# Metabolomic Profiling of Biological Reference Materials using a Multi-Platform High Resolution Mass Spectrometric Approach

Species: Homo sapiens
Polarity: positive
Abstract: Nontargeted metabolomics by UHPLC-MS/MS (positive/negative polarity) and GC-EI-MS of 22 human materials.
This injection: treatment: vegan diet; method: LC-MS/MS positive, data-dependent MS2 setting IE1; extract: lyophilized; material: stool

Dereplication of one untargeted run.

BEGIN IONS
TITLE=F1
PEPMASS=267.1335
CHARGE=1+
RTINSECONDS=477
267.134 999 C13H19N2O4+ (precursor)
167.081 378 C8H11N2O2+ (C5H8O2 lost)
101.060 100 C5H9O2+ (C8H10N2O2 lost)
137.107 65 C8H13N2+ (C5H6O4 lost)
249.124 35 C13H17N2O3+ (H2O lost)
85.065 35 C5H9O+ (C8H10N2O3 lost)
55.055 31 C4H7+
83.049 23 C5H7O+ (C8H12N2O3 lost)
221.164 20
END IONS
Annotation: Tentative composition C13H19N2O4+. Estimated probability 0.72.

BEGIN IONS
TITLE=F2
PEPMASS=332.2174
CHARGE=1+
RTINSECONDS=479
185.165 999 C10H21N2O+ (C5H9NO4 lost)
86.096 546 C5H12N+
72.081 435 C4H10N+
213.160 386 C11H21N2O2+ (C4H9NO3 lost)
215.139 182 C10H19N2O3+ (C5H11NO2 lost)
233.149 151 C10H21N2O4+ (C5H9NO lost)
314.207 105 C15H28N3O4+ (H2O lost)
120.065 64 C4H10NO3+
114.091 50 C6H12NO+
100.076 31
END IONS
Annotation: Ion C15H30N3O5+, likely [M+H]+ of C15H29N3O5; structure open. Estimated probability 0.96.
Possible structures for C15H29N3O5 [M+H]+ (probability): Leu-Val-Thr, CC(C)CC(N)C(=O)NC(C(=O)NC(C(=O)O)C(C)O)C(C)C: 0.09 | Ile-Val-Thr, CCC(C)C(N)C(=O)NC(C(=O)NC(C(=O)O)C(C)O)C(C)C: 0.03 | something else: 0.88

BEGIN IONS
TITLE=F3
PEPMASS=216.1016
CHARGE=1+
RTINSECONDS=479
121.065 999 C8H9O+ (C5H5NO lost)
216.102 415 C13H14NO2+ (precursor)
96.044 293 C5H6NO+ (C8H8O lost)
198.112 50
198.076 39
END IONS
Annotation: Tentative composition C13H14NO2+. Estimated probability 0.88.

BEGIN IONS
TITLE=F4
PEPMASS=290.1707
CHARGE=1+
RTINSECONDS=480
131.082 999 C5H11N2O2+ (C7H13NO3 lost)
159.076 979 C6H11N2O3+ (C6H13NO2 lost)
272.112 941
132.102 672 C6H14NO2+ (C6H10N2O3 lost)
86.096 547 C5H12N+
113.071 427 C5H9N2O+ (C7H15NO4 lost)
272.158 353
86.060 248 C4H8NO+
74.060 237 C3H8NO+
233.150 176 C10H21N2O4+ (C2H3NO lost)
69.045 139 C3H5N2+
141.066 124 C6H9N2O2+ (C6H15NO3 lost)
244.096 73
215.139 70 C10H19N2O3+ (C2H5NO2 lost)
END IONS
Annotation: Ion C12H24N3O5+, likely [M+H]+ of C12H23N3O5; structure open. Estimated probability 0.95.
Possible structures for C12H23N3O5 [M+H]+ (probability): Gly-Thr-Leu, CC(C)CC(NC(=O)C(NC(=O)CN)C(C)O)C(=O)O: 0.12 | Ser-Ala-Leu, CC(C)CC(NC(=O)C(C)NC(=O)C(N)CO)C(=O)O: 0.03 | something else: 0.85

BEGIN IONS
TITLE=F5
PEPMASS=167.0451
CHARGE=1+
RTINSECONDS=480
167.045 999 C7H7N2O3+ (precursor)
140.034 628 C6H6NO3+ (HCN lost)
121.084 35
121.065 29
END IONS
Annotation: Ion C7H7N2O3+, likely [M+H]+ of C7H6N2O3; structure open. Class: Pyridines and derivatives. Estimated probability 0.97.
Possible structures for C7H6N2O3 [M+H]+ (probability): 2-carbamoylpyridine-4-carboxylic acid, NC(=O)c1cc(C(=O)O)ccn1: 0.09 | 6-carbamoylpyridine-2-carboxylic acid, NC(=O)c1cccc(C(=O)O)n1: 0.06 | something else: 0.85

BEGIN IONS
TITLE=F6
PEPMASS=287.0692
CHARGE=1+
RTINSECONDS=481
259.074 999 C10H15N2O4S+ (CO lost)
241.064 337 C10H13N2O3S+ (CH2O2 lost)
146.092 218
287.070 195 C11H15N2O5S+ (precursor)
138.037 183 C7H8NS+ (C4H7NO5 lost)
229.064 146 C9H13N2O3S+ (C2H2O2 lost)
159.113 113
98.060 82 C5H8NO+ (C6H7NO4S lost)
101.060 74 C5H9O2+ (C6H6N2O3S lost)
195.059 33
END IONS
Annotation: Ion C11H15N2O5S+, likely [M+H]+ of C11H14N2O5S; structure open. Estimated probability 0.73.

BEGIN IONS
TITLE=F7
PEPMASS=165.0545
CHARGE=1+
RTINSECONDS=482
165.055 999 C9H9O3+ (precursor)
137.060 670 C8H9O2+ (CO lost)
109.065 345 C7H9O+ (C2O2 lost)
91.054 287 C7H7+ (C2H2O3 lost)
123.044 235 C7H7O2+ (C2H2O lost)
95.049 214 C6H7O+ (C3H2O2 lost)
93.070 145 C7H9+ (C2O3 lost)
67.054 138 C5H7+ (C4H2O3 lost)
81.070 119 C6H9+ (C3O3 lost)
119.086 90
137.096 83
141.978 80
53.039 78 C4H5+ (C5H4O3 lost)
123.080 58
END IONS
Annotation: The ion is C9H9O3+. Estimated probability 1.00.

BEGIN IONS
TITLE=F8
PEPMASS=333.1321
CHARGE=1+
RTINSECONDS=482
123.044 999 C7H7O2+
297.112 741 C18H17O4+ (2 H2O lost)
137.060 193 C8H9O2+ (C10H12O4 lost)
149.060 178 C9H9O2+ (C9H12O4 lost)
187.075 167 C12H11O2+ (C6H10O4 lost)
161.060 158 C10H9O2+ (C8H12O4 lost)
279.102 153 C18H15O3+ (3 H2O lost)
315.125 115
285.111 99 C17H17O4+ (CH4O2 lost)
175.075 70 C11H11O2+ (C7H10O4 lost)
251.140 67
173.059 61 C11H9O2+ (C7H12O4 lost)
105.070 59 C8H9+
86.097 58
END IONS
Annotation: Ion C18H21O6+, likely [M+H]+ of C18H20O6; structure open. Estimated probability 0.93.

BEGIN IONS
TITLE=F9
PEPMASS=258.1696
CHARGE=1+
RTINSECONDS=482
258.170 999 C13H24NO4+ (precursor)
58.065 370 C3H8N+
123.117 119 C9H15+ (C4H9NO4 lost)
212.092 34
140.143 31 C9H18N+ (C4H6O4 lost)
84.081 29 C5H10N+ (C8H14O4 lost)
240.086 26
143.058 25
240.124 23
194.117 22 C11H16NO2+ (C2H8O2 lost)
140.082 22
212.127 21 C11H18NO3+ (C2H6O lost)
240.134 18
194.081 17
END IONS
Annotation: Ion C13H24NO4+, likely [M+H]+ of C13H23NO4; structure open. Estimated probability 0.94.
Possible structures for C13H23NO4 [M+H]+ (probability): 4-oxo-4-(2,2,6,6-tetramethylpiperidin-4-yl)oxybutanoic acid, CC1(C)CC(OC(=O)CCC(=O)O)CC(C)(C)N1: 0.39 | COC(=O)CC(=O)OC1CC(C)(C)NC(C)(C)C1: 0.07 | something else: 0.54

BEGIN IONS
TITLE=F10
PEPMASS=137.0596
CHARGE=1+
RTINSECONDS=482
81.070 999 C6H9+ (C2O2 lost)
137.060 732 C8H9O2+ (precursor)
95.085 723
109.065 462 C7H9O+ (CO lost)
67.054 370 C5H7+ (C3H2O2 lost)
95.049 194 C6H7O+ (C2H2O lost)
79.054 135 C6H7+ (C2H2O2 lost)
91.054 133 C7H7+ (CH2O2 lost)
109.101 98
57.070 88
93.070 66 C7H9+ (CO2 lost)
119.049 49 C8H7O+ (H2O lost)
110.035 48
65.039 34
END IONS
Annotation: The ion is C8H9O2+. Estimated probability 1.00. Co-elutes with F7, which gives this ion as a fragment: possibly formed in the source.

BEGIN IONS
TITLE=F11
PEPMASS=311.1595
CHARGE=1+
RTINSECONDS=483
311.160 999 C15H23N2O5+ (precursor)
211.108 471 C10H15N2O3+ (C5H8O2 lost)
111.055 134 C5H7N2O+
101.060 75 C5H9O2+
55.054 18
207.113 16
END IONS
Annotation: Ion C15H23N2O5+; neutral C15H22N2O5, RDBE 6; structure open.

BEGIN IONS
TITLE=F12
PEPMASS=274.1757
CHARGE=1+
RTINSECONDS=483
129.102 999 C6H13N2O+ (C6H11NO3 lost)
157.097 371 C7H13N2O2+ (C5H11NO2 lost)
72.081 236 C4H10N+
118.086 156 C5H12NO2+ (C7H12N2O2 lost)
228.123 49 C11H18NO4+ (CH6N2 lost)
256.191 34
END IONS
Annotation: Ion C12H24N3O4+, likely [M+H]+ of C12H23N3O4; structure open. Estimated probability 0.98.
Possible structures for C12H23N3O4 [M+H]+ (probability): Gly-Val-Val, CC(C)C(NC(=O)C(NC(=O)CN)C(C)C)C(=O)O: 0.45 | Val-Gly-Val, CC(C)C(N)C(=O)NCC(=O)NC(C(=O)O)C(C)C: 0.05 | something else: 0.50

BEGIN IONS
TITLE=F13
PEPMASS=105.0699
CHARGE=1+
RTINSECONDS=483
105.070 999 C8H9+ (precursor)
79.054 197 C6H7+ (C2H2 lost)
103.054 140
95.049 76
53.039 50 C4H5+ (C4H4 lost)
77.038 8
51.023 8
END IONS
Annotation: The ion is C8H9+. Estimated probability 1.00.

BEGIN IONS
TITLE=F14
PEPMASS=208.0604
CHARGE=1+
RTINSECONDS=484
162.054 999 C9H8NO2+ (CH2O2 lost)
149.107 412
208.059 313 C10H10NO4+ (precursor)
190.050 225 C10H8NO3+ (H2O lost)
162.091 115
180.065 101 C9H10NO3+ (CO lost)
190.085 98
166.072 75
180.101 71
134.060 59 C8H8NO+ (C2H2O3 lost)
101.060 56
184.969 55
136.075 53 C8H10NO+ (C2O3 lost)
108.044 49 C6H6NO+ (C4H4O3 lost)
END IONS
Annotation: Ion C10H10NO4+, likely [M+H]+ of C10H9NO4; structure open. Estimated probability 0.92.
Possible structures for C10H9NO4 [M+H]+ (probability): 2-(6-methoxy-1,2-benzoxazol-3-yl)acetic acid, COc1ccc2c(CC(=O)O)noc2c1: 0.11 | 2-(5-methoxy-1,2-benzoxazol-3-yl)acetic acid, COc1ccc2onc(CC(=O)O)c2c1: 0.04 | something else: 0.85

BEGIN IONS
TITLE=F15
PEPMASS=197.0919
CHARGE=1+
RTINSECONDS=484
179.081 999 C9H11N2O2+ (H2O lost)
197.092 823 C9H13N2O3+ (precursor)
161.071 142 C9H9N2O+ (2 H2O lost)
149.071 97 C8H9N2O+ (CH4O2 lost)
167.081 72 C8H11N2O2+ (CH2O lost)
151.086 36
END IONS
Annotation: The ion is C9H13N2O3+. Estimated probability 1.00.

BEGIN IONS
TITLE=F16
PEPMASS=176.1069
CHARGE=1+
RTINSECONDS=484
176.107 999 C11H14NO+ (precursor)
158.096 578 C11H12N+ (H2O lost)
119.073 229 C8H9N+•
130.065 42 C9H8N+ (C2H6O lost)
143.073 39
112.076 35 C6H10NO+ (C5H4 lost)
91.054 34 C7H7+ (C4H7NO lost)
117.070 34 C9H9+ (C2H5NO lost)
118.065 28 C8H8N+ (C3H6O lost)
131.085 27 C10H11+ (CH3NO lost)
101.060 26
117.057 24
105.070 23 C8H9+ (C3H5NO lost)
132.081 21
END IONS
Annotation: The ion is C11H14NO+. Estimated probability 1.00.

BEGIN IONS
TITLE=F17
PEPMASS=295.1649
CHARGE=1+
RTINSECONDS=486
295.165 999 C15H23N2O4+ (precursor)
101.060 169 C5H9O2+ (C10H14N2O2 lost)
195.113 156 C10H15N2O2+ (C5H8O2 lost)
177.102 131 C10H13N2O+ (C5H10O3 lost)
55.054 48 C4H7+
83.049 30 C5H7O+
149.107 27 C9H13N2+ (C6H10O4 lost)
59.049 8 C3H7O+
END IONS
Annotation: The ion is C15H23N2O4+. Estimated probability 0.95.

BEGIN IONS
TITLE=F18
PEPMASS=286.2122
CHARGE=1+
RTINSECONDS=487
227.175 999 C12H23N2O2+ (C2H5NO lost)
286.212 354 C14H28N3O3+ (precursor)
209.165 182 C12H21N2O+ (C2H7NO2 lost)
150.128 106 C10H16N+ (C4H12N2O3 lost)
173.092 68 C7H13N2O3+ (C7H15N lost)
98.060 63 C5H8NO+ (C9H20N2O2 lost)
116.071 55 C5H10NO2+ (C9H18N2O lost)
112.112 53 C7H14N+ (C7H14N2O3 lost)
169.133 45 C9H17N2O+ (C5H11NO2 lost)
268.200 42
119.016 41
268.121 38
110.097 32
70.065 32
END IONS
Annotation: Tentative composition C14H28N3O3+. Estimated probability 0.80.

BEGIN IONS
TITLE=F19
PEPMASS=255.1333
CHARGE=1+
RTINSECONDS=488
255.134 999 C12H19N2O4+ (precursor)
134.096 916 C9H12N+ (C3H7NO4 lost)
209.128 734 C11H17N2O2+ (CH2O2 lost)
197.128 493 C10H17N2O2+ (C2H2O2 lost)
192.102 374 C11H14NO2+ (CH5NO2 lost)
191.118 309 C11H15N2O+ (CH2O2 + H2O lost)
237.124 196 C12H17N2O3+ (H2O lost)
84.081 135 C5H10N+ (C7H9NO4 lost)
146.096 126 C10H12N+ (C2H7NO4 lost)
174.092 86 C11H12NO+ (CH7NO3 lost)
130.086 77 C6H12NO2+ (C6H7NO2 lost)
176.107 66 C11H14NO+ (CH5NO3 lost)
196.068 63
162.091 63 C10H12NO+ (C2H7NO3 lost)
END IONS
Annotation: Ion C12H19N2O4+, likely [M+H]+ of C12H18N2O4; structure open. Estimated probability 0.98.
Possible structures for C12H18N2O4 [M+H]+ (probability): pyrraline, NC(CCCCn1c(C=O)ccc1CO)C(=O)O: 0.09 | NC(CCCCn1cccc1C(=O)CO)C(=O)O (in silico): 0.05 | something else: 0.86

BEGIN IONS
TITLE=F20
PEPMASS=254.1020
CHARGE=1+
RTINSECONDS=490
154.050 999 C7H8NO3+ (C5H8O2 lost)
140.034 458 C6H6NO3+ (C6H10O2 lost)
101.060 261 C5H9O2+ (C7H7NO3 lost)
254.102 246 C12H16NO5+ (precursor)
55.055 80 C4H7+ (C8H9NO5 lost)
83.049 45 C5H7O+ (C7H9NO4 lost)
236.091 44 C12H14NO4+ (H2O lost)
218.081 42 C12H12NO3+ (2 H2O lost)
END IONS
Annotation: The ion is C12H16NO5+. Estimated probability 0.99.
